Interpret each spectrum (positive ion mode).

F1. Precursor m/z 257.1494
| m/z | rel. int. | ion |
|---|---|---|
| 95.0492 | 8 | C6H7O+ |
| 100.0758 | 7 | C5H10NO+ |
| 111.0442 | 12 | C6H7O2+ |
| 112.0759 | 24 | C6H10NO+ |
| 113.0600 | 4 |  |
| 114.0914 | 21 | C6H12NO+ |
| 128.0708 | 25 | C6H10NO2+ |
| 140.0695 | 13 |  |
| 150.1278 | 22 | C10H16N+ |
| 154.0865 | 10 | C8H12NO2+ |
| 169.0974 | 4 |  |
| 172.0973 | 15 | C8H14NO3+ (loss of C4H7NO) |
| 194.1176 | 8 | C11H16NO2+ (loss of CH5NO2) |
| 211.1442 | 8 | C11H19N2O2+ (loss of CH2O2) |
| 212.1278 | 17 | C11H18NO3+ (loss of CH3NO) |
| 222.1127 | 21 | C12H16NO3+ (loss of H2O + NH3) |
| 240.1233 | 100 | C12H18NO4+ (loss of NH3) |
| 257.1497 | 35 | C12H21N2O4+ (precursor) |
-> Ion formula C12H21N2O4+; adduct and structure open. Confidence 0.99. Retention 0.8 min.

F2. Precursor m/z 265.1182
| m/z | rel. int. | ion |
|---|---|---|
| 120.0808 | 6 | C8H10N+ |
| 145.0763 | 100 | C9H9N2+ |
| 147.0923 | 4 |  |
| 162.0914 | 9 | C10H12NO+ |
| 191.0817 | 54 | C10H11N2O2+ (loss of C3H6O2) |
| 247.1080 | 12 | C13H15N2O3+ (loss of H2O) |
| 265.1184 | 100 | C13H17N2O4+ (precursor) |
-> Likely formula C13H16N2O4 ([M+H]+, ion C13H17N2O4+). Confidence 0.90. Retention 1.0 min.
Possible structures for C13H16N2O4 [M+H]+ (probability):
O=C(OCC(O)CO)C1CN=C(c2ccccc2)N1 (in silico): 0.10
not listed: 0.90

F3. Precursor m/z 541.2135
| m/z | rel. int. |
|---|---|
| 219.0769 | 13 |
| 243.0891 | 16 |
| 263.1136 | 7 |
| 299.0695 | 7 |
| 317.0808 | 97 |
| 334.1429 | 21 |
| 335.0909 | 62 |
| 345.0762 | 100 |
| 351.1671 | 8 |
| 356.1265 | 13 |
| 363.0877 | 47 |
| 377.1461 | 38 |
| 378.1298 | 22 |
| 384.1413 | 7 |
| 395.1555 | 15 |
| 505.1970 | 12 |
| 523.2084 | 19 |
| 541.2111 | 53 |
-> No annotation. Retention 1.5 min.

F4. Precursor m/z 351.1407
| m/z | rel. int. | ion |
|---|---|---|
| 82.0654 | 4 | C5H8N+ |
| 84.0810 | 77 | C5H10N+ |
| 101.0421 | 5 | C5H9S+ |
| 130.0865 | 6 | C6H12NO2+ |
| 147.1132 | 4 | C6H15N2O2+ |
| 177.0405 | 17 | C7H13OS2+ |
| 187.0247 | 7 | C8H11OS2+ |
| 205.0355 | 15 | C8H13O2S2+ |
| 270.0981 | 20 | C13H20NOS2+ (loss of CH7NO3) |
| 283.1051 | 2 |  |
| 288.1086 | 65 | C13H22NO2S2+ (loss of CH5NO2) |
| 305.0874 | 3 |  |
| 333.1297 | 5 | C14H25N2O3S2+ (loss of H2O) |
| 351.1413 | 100 | C14H27N2O4S2+ (precursor) |
-> Likely formula C14H26N2O4S2 ([M+H]+, ion C14H27N2O4S2+). Confidence 0.93. Retention 1.5 min.

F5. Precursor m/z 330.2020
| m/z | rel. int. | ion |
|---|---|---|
| 86.0966 | 23 | C5H12N+ |
| 116.0706 | 20 | C5H10NO2+ |
| 183.1493 | 14 | C10H19N2O+ |
| 187.1446 | 6 | C9H19N2O2+ |
| 199.1081 | 7 | C9H15N2O3+ |
| 211.1438 | 17 | C11H19N2O2+ |
| 215.1399 | 6 | C10H19N2O3+ |
| 217.1185 | 100 | C9H17N2O4+ |
| 312.1923 | 3 |  |
| 330.2022 | 23 | C15H28N3O5+ (precursor) |
-> Likely formula C15H27N3O5 ([M+H]+, ion C15H28N3O5+). Class: Carboxylic acids and derivatives. Confidence 0.98. Retention 1.1 min.
Possible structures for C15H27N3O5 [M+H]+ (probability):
Ile-Pro-Thr, CCC(C)C(N)C(=O)N1CCCC1C(=O)NC(C(=O)O)C(C)O: 0.30
Leu-Pro-Thr, CC(C)CC(N)C(=O)N1CCCC1C(=O)NC(C(=O)O)C(C)O: 0.17
not listed: 0.53

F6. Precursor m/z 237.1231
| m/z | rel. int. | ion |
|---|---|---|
| 120.0809 | 68 | C8H10N+ |
| 128.1071 | 22 | C7H14NO+ |
| 166.0866 | 100 | C9H12NO2+ (loss of C3H5NO) |
| 191.1182 | 6 | C11H15N2O+ (loss of CH2O2) |
| 192.1052 | 7 |  |
| 213.9227 | 5 |  |
| 237.1240 | 8 | C12H17N2O3+ (precursor) |
-> Likely formula C12H16N2O3 ([M+H]+, ion C12H17N2O3+). Class: Carboxylic acids and derivatives. Confidence 0.98. Retention 1.1 min.
Possible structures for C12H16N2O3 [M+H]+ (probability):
Ala-phe, CC(N)C(=O)NC(Cc1ccccc1)C(=O)O: 0.30
not listed: 0.70

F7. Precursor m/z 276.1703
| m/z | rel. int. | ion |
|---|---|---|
| 84.0811 | 16 | C5H10N+ |
| 91.0544 | 11 | C7H7+ |
| 112.0758 | 7 | C6H10NO+ |
| 120.0810 | 15 | C8H10N+ |
| 129.1023 | 7 | C6H13N2O+ |
| 130.0654 | 3 |  |
| 175.0865 | 17 | C10H11N2O+ |
| 192.9809 | 6 |  |
| 203.0818 | 8 | C11H11N2O2+ (loss of C4H11N) |
| 210.9915 | 8 |  |
| 231.1499 | 18 | C14H19N2O+ (loss of CH3NO) |
| 259.1442 | 100 | C15H19N2O2+ (loss of NH3) |
| 276.1706 | 58 | C15H22N3O2+ (precursor) |
-> Ion formula C15H22N3O2+; adduct and structure open. Class: Carboxylic acids and derivatives. Confidence 1.00. Retention 1.2 min.
Possible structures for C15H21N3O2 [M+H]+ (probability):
3-(4-aminobutyl)-6-benzylpiperazine-2,5-dione, NCCCCC1NC(=O)C(Cc2ccccc2)NC1=O: 0.41
not listed: 0.59

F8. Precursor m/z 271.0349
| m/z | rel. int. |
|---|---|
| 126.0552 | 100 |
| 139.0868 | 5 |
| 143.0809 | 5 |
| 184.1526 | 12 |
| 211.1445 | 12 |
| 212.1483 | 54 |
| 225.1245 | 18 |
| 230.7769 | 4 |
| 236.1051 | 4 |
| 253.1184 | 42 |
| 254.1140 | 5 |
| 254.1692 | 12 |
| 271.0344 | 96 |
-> Unknown. Retention 1.0 min.

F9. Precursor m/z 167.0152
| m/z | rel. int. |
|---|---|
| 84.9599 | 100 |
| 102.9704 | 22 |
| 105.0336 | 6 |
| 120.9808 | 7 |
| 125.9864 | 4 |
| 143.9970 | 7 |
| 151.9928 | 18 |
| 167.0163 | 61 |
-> No confident match or formula. Retention 0.9 min.

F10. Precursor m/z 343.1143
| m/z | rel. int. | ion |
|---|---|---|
| 83.0494 | 3 |  |
| 85.0287 | 78 | C4H5O2+ |
| 111.0440 | 6 | C6H7O2+ |
| 129.0549 | 25 | C6H9O3+ |
| 130.0652 | 9 | C9H8N+ |
| 137.0235 | 100 | C7H5O3+ |
| 154.0502 | 36 | C7H8NO3+ |
| 155.0818 | 7 | C7H11N2O2+ |
| 163.0761 | 4 | C10H11O2+ |
| 197.0559 | 99 | C8H9N2O4+ |
| 284.1394 | 19 |  |
| 326.1614 | 8 |  |
-> Ion formula C14H19N2O8+; adduct and structure open. Confidence 0.95. Retention 1.2 min.

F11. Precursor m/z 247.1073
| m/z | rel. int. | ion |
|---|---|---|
| 86.0967 | 24 |  |
| 102.0550 | 9 | C4H8NO2+ |
| 124.0872 | 12 |  |
| 130.0652 | 9 | C9H8N+ |
| 132.1022 | 14 |  |
| 158.0603 | 43 | C10H8NO+ (loss of C3H7NO2) |
| 160.0757 | 9 | C10H10NO+ (loss of C3H5NO2) |
| 175.0863 | 7 | C10H11N2O+ (loss of C3H4O2) |
| 201.1021 | 100 | C12H13N2O+ (loss of CH2O2) |
| 201.1229 | 22 |  |
| 206.0247 | 5 |  |
| 247.1073 | 96 | C13H15N2O3+ (precursor) |
-> Likely formula C13H14N2O3 ([M+H]+, ion C13H15N2O3+). Class: Carboxylic acids and derivatives. Confidence 0.92. Retention 1.0 min.
Possible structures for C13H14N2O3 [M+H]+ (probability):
CC1NC(C(=O)O)CC12C(=O)Nc1ccccc12 (in silico): 0.13
not listed: 0.87

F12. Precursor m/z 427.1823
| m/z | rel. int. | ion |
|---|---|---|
| 115.0867 | 100 | C5H11N2O+ |
| 137.0234 | 7 | C7H5O3+ |
| 154.0498 | 3 |  |
| 177.0875 | 6 | C6H13N2O4+ |
| 251.1027 | 35 | C12H15N2O4+ |
| 427.1825 | 12 | C18H27N4O8+ (precursor) |
-> Likely formula C18H26N4O8 ([M+H]+, ion C18H27N4O8+). Class: Carboxylic acids and derivatives. Confidence 0.99. Retention 1.0 min.
Possible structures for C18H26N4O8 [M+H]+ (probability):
NCCCC(NC(=O)c1cccc(O)c1O)C(=O)NC(CCCN(O)C=O)C(=O)O (in silico): 0.20
not listed: 0.80

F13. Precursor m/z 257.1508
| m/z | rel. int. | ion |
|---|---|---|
| 82.0655 | 13 | C5H8N+ |
| 86.0967 | 19 | C5H12N+ |
| 100.0396 | 3 |  |
| 100.0759 | 62 | C5H10NO+ |
| 100.1123 | 10 | C6H14N+ |
| 110.0966 | 50 | C7H12N+ |
| 126.1152 | 3 |  |
| 130.0500 | 15 | C5H8NO3+ |
| 140.0684 | 10 |  |
| 165.1399 | 4 |  |
| 211.1446 | 18 | C11H19N2O2+ (loss of CH2O2) |
| 215.0019 | 3 |  |
| 229.1550 | 100 | C11H21N2O3+ (loss of CO) |
| 239.1389 | 19 | C12H19N2O3+ (loss of H2O) |
| 257.1500 | 16 | C12H21N2O4+ (precursor) |
-> Ion formula C12H21N2O4+; adduct and structure open. Confidence 0.98. Retention 1.2 min.

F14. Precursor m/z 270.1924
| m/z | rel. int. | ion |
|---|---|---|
| 98.0601 | 4 | C5H8NO+ |
| 182.1653 | 2 |  |
| 183.1494 | 19 | C10H19N2O+ (loss of C2H5N3O) |
| 210.1602 | 3 |  |
| 211.1443 | 73 | C11H19N2O2+ (loss of CH5N3) |
| 253.1660 | 12 | C12H21N4O2+ (loss of NH3) |
| 270.1924 | 100 | C12H24N5O2+ (precursor) |
-> Ion formula C12H24N5O2+; adduct and structure open. Class: Carboxylic acids and derivatives. Confidence 1.00. Retention 0.9 min.

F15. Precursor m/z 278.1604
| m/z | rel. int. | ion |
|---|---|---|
| 84.0446 | 10 | C4H6NO+ |
| 96.0444 | 5 | C5H6NO+ |
| 98.0602 | 6 | C5H8NO+ |
| 126.0551 | 34 | C6H8NO2+ |
| 138.0551 | 100 | C7H8NO2+ |
| 144.0658 | 22 | C6H10NO3+ |
| 168.0658 | 24 |  |
| 186.0763 | 16 |  |
| 204.0870 | 19 | C8H14NO5+ (loss of C4H10O) |
-> Likely formula C12H23NO6 ([M+H]+, ion C12H24NO6+). Class: Organooxygen compounds. Confidence 0.99. Retention 1.5 min.
Possible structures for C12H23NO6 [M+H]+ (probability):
CCCCOC1OC(CO)C(O)C(O)C1NC(C)=O: 0.07
CCC(C)OC1OC(CO)C(O)C(O)C1NC(C)=O: 0.06
not listed: 0.87

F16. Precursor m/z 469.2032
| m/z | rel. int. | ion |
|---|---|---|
| 95.0605 | 6 | C5H7N2+ |
| 112.0871 | 13 | C5H10N3+ |
| 113.0714 | 3 | C5H9N2O+ |
| 115.0868 | 12 | C5H11N2O+ |
| 137.0234 | 10 | C7H5O3+ |
| 154.0499 | 9 | C7H8NO3+ |
| 158.0924 | 3 | C6H12N3O2+ |
| 175.1193 | 23 | C6H15N4O2+ |
| 177.0874 | 3 | C6H13N2O4+ |
| 248.1016 | 3 |  |
| 251.1020 | 7 | C12H15N2O4+ |
| 276.0976 | 9 | C13H14N3O4+ |
| 293.1252 | 11 |  |
| 311.1350 | 31 | C13H19N4O5+ |
| 316.1630 | 12 | C12H22N5O5+ |
| 333.1880 | 39 | C12H25N6O5+ |
| 451.2162 | 7 |  |
| 469.2043 | 100 | C19H29N6O8+ (precursor) |
-> Likely formula C19H28N6O8 ([M+H]+, ion C19H29N6O8+). Class: Carboxylic acids and derivatives. Confidence 0.97. Retention 1.5 min.
Possible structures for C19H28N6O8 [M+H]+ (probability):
N=C(N)NCCCC(NC(=O)c1cccc(O)c1O)C(=O)NC(CCCN(O)C=O)C(=O)O (in silico): 0.16
not listed: 0.84

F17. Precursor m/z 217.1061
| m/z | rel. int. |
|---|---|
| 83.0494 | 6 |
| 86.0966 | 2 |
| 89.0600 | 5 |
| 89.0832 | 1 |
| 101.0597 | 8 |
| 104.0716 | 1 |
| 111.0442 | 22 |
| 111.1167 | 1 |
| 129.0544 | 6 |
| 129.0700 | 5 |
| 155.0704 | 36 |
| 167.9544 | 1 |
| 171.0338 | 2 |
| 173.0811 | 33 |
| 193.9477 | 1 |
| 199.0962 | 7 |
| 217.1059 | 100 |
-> Unassigned. Retention 0.8 min.

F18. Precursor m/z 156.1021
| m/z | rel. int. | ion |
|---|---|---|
| 86.0966 | 9 | C5H12N+ (loss of C3H2O2) |
| 114.0915 | 100 | C6H12NO+ (loss of C2H2O) |
| 138.0914 | 14 | C8H12NO+ (loss of H2O) |
| 139.0755 | 11 | C8H11O2+ (loss of NH3) |
| 156.1022 | 99 | C8H14NO2+ (precursor) |
-> Ion formula C8H14NO2+; adduct and structure open. Confidence 0.99. Retention 1.1 min.

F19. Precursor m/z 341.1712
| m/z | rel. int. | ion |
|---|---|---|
| 160.0996 | 4 |  |
| 189.1025 | 30 | C11H13N2O+ |
| 207.1126 | 4 | C11H15N2O2+ |
| 323.1603 | 54 | C16H23N2O5+ (loss of H2O) |
| 341.1712 | 100 | C16H25N2O6+ (precursor) |
-> Tentative composition C16H25N2O6+. Confidence 0.69. Retention 1.4 min.

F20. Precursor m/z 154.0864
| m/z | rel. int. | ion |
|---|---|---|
| 81.0702 | 10 | C6H9+ (loss of C2H3NO2) |
| 82.0653 | 6 | C5H8N+ (loss of C3H4O2) |
| 84.0809 | 3 |  |
| 91.0543 | 12 | C7H7+ (loss of CH5NO2) |
| 93.0576 | 5 |  |
| 108.0809 | 100 | C7H10N+ (loss of CH2O2) |
| 109.0650 | 4 | C7H9O+ (loss of CH3NO) |
| 123.0678 | 7 |  |
| 124.0758 | 68 | C7H10NO+ (loss of CH2O) |
| 126.0914 | 6 | C7H12NO+ (loss of CO) |
| 136.0395 | 11 |  |
| 136.0758 | 43 | C8H10NO+ (loss of H2O) |
| 137.0235 | 6 |  |
| 137.0600 | 5 | C8H9O2+ (loss of NH3) |
| 154.0864 | 76 | C8H12NO2+ (precursor) |
-> Ion formula C8H12NO2+; adduct and structure open. Confidence 0.99. Retention 1.4 min.

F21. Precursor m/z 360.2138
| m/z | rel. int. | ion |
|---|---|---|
| 86.0966 | 7 | C5H12N+ |
| 154.0864 | 46 | C8H12NO2+ |
| 171.1131 | 5 | C8H15N2O2+ |
| 172.0970 | 100 | C8H14NO3+ |
| 185.1650 | 8 | C10H21N2O+ |
| 189.1239 | 5 | C8H17N2O3+ |
| 213.1606 | 4 |  |
| 286.0267 | 5 |  |
| 342.2024 | 6 | C16H28N3O5+ (loss of H2O) |
| 343.1853 | 6 | C16H27N2O6+ (loss of NH3) |
| 360.2134 | 68 | C16H30N3O6+ (precursor) |
-> Tentative composition C16H30N3O6+. Confidence 0.81. Retention 0.9 min.

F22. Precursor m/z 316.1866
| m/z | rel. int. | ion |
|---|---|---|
| 86.0968 | 7 | C5H12N+ |
| 114.0550 | 6 | C5H8NO2+ |
| 116.0707 | 61 | C5H10NO2+ |
| 126.0549 | 25 | C6H8NO2+ |
| 128.0703 | 8 | C6H10NO2+ |
| 150.0629 | 8 |  |
| 154.0864 | 61 | C8H12NO2+ |
| 158.1062 | 6 |  |
| 171.1127 | 29 | C8H15N2O2+ |
| 172.0969 | 100 | C8H14NO3+ |
| 173.1288 | 37 | C8H17N2O2+ |
| 189.1228 | 7 | C8H17N2O3+ |
| 201.1239 | 6 | C9H17N2O3+ |
| 253.1176 | 30 | C12H17N2O4+ (loss of C2H9NO) |
| 271.1281 | 7 | C12H19N2O5+ (loss of C2H7N) |
| 294.8481 | 6 |  |
| 298.1786 | 9 |  |
| 299.1586 | 10 |  |
-> Ion formula C14H26N3O5+; adduct and structure open. Confidence 0.98. Retention 1.0 min.
Possible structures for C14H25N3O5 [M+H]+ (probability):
Thr-Val-Pro, CC(C)C(NC(=O)C(N)C(C)O)C(=O)N1CCCC1C(=O)O: 0.17
Ser-Ile-Pro, CCC(C)C(NC(=O)C(N)CO)C(=O)N1CCCC1C(=O)O: 0.06
Ser-Leu-Pro, CC(C)CC(NC(=O)C(N)CO)C(=O)N1CCCC1C(=O)O: 0.05
Val-Thr-Pro, CC(C)C(N)C(=O)NC(C(=O)N1CCCC1C(=O)O)C(C)O: 0.05
Leu-Ser-Pro, CC(C)CC(N)C(=O)NC(CO)C(=O)N1CCCC1C(=O)O: 0.05
not listed: 0.62

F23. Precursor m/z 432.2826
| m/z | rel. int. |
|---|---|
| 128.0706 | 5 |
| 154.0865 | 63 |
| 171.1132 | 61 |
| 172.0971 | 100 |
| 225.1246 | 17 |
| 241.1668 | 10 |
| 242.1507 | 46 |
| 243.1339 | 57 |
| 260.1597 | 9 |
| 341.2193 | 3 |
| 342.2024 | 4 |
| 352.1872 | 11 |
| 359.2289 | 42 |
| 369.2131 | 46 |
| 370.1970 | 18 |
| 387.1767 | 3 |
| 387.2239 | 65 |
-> Unknown. Retention 1.2 min.

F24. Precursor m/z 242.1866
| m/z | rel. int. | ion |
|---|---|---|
| 84.0809 | 12 | C5H10N+ |
| 85.0399 | 5 | C3H5N2O+ |
| 86.0966 | 10 | C5H12N+ |
| 112.0758 | 4 | C6H10NO+ |
| 113.0346 | 5 | C4H5N2O2+ |
| 113.1076 | 6 | C6H13N2+ |
| 129.1025 | 5 | C6H13N2O+ |
| 141.1024 | 15 | C7H13N2O+ |
| 154.9797 | 5 |  |
| 156.9948 | 6 |  |
| 169.0970 | 7 | C8H13N2O2+ (loss of C4H11N) |
| 175.0054 | 7 |  |
| 197.1649 | 21 | C11H21N2O+ (loss of CH3NO) |
| 198.0216 | 7 |  |
| 218.9957 | 7 |  |
| 225.1601 | 100 | C12H21N2O2+ (loss of NH3) |
| 242.1865 | 80 | C12H24N3O2+ (precursor) |
-> Likely formula C12H23N3O2 ([M+H]+, ion C12H24N3O2+). Confidence 0.73. Retention 0.9 min.
Possible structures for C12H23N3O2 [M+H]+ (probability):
3-(4-aminobutyl)-6-(2-methylpropyl)piperazine-2,5-dione, CC(C)CC1NC(=O)C(CCCCN)NC1=O: 0.40
3-(4-aminobutyl)-6-[(2S)-butan-2-yl]piperazine-2,5-dione, CCC(C)C1NC(=O)C(CCCCN)NC1=O (in silico): 0.10
not listed: 0.50

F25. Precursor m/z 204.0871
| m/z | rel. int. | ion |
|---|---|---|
| 84.0446 | 13 | C4H6NO+ |
| 96.0444 | 8 | C5H6NO+ |
| 98.0602 | 7 | C5H8NO+ |
| 109.0286 | 3 |  |
| 109.0648 | 5 | C7H9O+ (loss of CH5NO4) |
| 126.0551 | 27 | C6H8NO2+ (loss of C2H6O3) |
| 130.0501 | 4 |  |
| 138.0551 | 100 | C7H8NO2+ (loss of CH6O3) |
| 144.0657 | 26 | C6H10NO3+ (loss of C2H4O2) |
| 168.0658 | 13 | C8H10NO3+ (loss of 2 H2O) |
| 169.0861 | 4 |  |
| 186.0765 | 6 | C8H12NO4+ (loss of H2O) |
| 204.0869 | 4 | C8H14NO5+ (precursor) |
-> Ion formula C8H14NO5+; adduct and structure open. Class: Organooxygen compounds. Confidence 1.00. Retention 1.5 min.

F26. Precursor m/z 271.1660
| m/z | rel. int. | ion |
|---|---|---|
| 84.0810 | 12 | C5H10N+ |
| 89.0712 | 3 |  |
| 112.0758 | 100 | C6H10NO+ |
| 119.0857 | 11 | C9H11+ |
| 128.1071 | 4 |  |
| 165.0913 | 5 | C10H13O2+ |
| 174.1126 | 15 | C8H16NO3+ (loss of C5H7NO) |
| 225.1599 | 9 | C12H21N2O2+ (loss of CH2O2) |
| 253.1549 | 5 | C13H21N2O3+ (loss of H2O) |
| 271.1654 | 59 | C13H23N2O4+ (precursor) |
-> Likely formula C13H22N2O4 ([M+H]+, ion C13H23N2O4+). Class: Carboxylic acids and derivatives. Confidence 0.96. Retention 1.5 min.

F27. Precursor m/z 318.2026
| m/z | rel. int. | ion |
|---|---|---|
| 101.0712 | 13 | C4H9N2O+ |
| 128.1071 | 6 | C7H14NO+ |
| 129.1022 | 4 |  |
| 173.1287 | 100 | C8H17N2O2+ |
| 201.1235 | 29 | C9H17N2O3+ |
-> Likely formula C14H27N3O5 ([M+H]+, ion C14H28N3O5+). Confidence 0.97. Retention 0.9 min.

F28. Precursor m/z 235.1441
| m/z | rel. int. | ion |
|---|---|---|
| 136.0759 | 100 | C8H10NO+ (loss of C5H9NO) |
| 179.1069 | 10 | C11H15O2+ (loss of C2H4N2) |
| 217.1338 | 3 |  |
| 235.1443 | 39 | C13H19N2O2+ (precursor) |
-> Ion formula C13H19N2O2+; adduct and structure open. Class: Carboxylic acids and derivatives. Confidence 0.96. Retention 1.3 min.
Possible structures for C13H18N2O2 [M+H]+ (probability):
2-amino-3-(4-hydroxyphenyl)-1-pyrrolidin-1-ylpropan-1-one, NC(Cc1ccc(O)cc1)C(=O)N1CCCC1: 0.06
CC1(NC(=O)C(N)Cc2ccc(O)cc2)CC1: 0.05
not listed: 0.89

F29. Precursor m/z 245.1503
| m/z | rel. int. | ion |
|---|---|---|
| 86.0602 | 17 | C4H8NO+ |
| 100.0758 | 100 | C5H10NO+ |
| 101.0598 | 3 |  |
| 111.0439 | 4 |  |
| 128.0705 | 10 | C6H10NO2+ |
| 192.1019 | 4 |  |
| 198.9890 | 6 |  |
| 200.1284 | 8 | C10H18NO3+ (loss of CH3NO) |
| 210.1123 | 4 |  |
| 228.1235 | 10 | C11H18NO4+ (loss of NH3) |
| 245.1511 | 11 | C11H21N2O4+ (precursor) |
-> Ion formula C11H21N2O4+; adduct and structure open. Confidence 1.00. Retention 0.8 min.

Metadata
Organism: Amycolatopsis
MS platform: Q-Exactive
Preparation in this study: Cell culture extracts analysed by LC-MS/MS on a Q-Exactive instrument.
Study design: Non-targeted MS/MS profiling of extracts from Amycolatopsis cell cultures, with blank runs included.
Method: Q-Exactive LC-MS/MS
Material: cell culture extract
Study: Amycolatopsis Extracts
MassIVE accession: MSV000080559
